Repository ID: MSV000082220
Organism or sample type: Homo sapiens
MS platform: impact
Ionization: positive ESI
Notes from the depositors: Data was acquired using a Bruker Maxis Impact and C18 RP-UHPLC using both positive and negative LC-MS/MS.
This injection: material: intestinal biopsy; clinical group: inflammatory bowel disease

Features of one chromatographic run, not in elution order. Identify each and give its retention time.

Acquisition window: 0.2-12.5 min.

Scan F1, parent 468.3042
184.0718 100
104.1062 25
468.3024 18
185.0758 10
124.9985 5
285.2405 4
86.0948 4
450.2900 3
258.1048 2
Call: Lipid: LPC 14:0 (C22H46NO7P, [M+H]+). Branching and the place of the chain on the backbone are not determined. RT = 5.7 min

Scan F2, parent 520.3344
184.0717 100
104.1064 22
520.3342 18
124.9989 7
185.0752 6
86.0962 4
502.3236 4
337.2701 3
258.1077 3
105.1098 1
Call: lysophosphatidylcholine; LPC 18:2; C26H50NO7P; [M+H]+. The chain is known only by its carbons and double bonds. RT = 6.0 min

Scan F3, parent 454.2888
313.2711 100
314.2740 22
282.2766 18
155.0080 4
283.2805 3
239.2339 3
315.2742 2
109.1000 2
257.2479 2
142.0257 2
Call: Level 3: LPE 16:0 | C21H44NO7P | [M+H]+. Branching and the place of the chain on the backbone are not determined. RT = 6.1 min

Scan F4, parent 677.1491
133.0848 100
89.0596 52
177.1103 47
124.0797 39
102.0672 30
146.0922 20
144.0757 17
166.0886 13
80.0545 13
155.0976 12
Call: Best formula C27H23F3N8O10 as [M+H]+; not identified further. RT = 4.7 min

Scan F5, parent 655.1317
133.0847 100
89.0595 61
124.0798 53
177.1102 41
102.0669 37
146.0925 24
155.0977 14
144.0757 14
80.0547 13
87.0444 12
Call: Ion C24H25F2N8O10S+; neutral C24H24F2N8O10S, RDBE 16; structure open. RT = 4.6 min
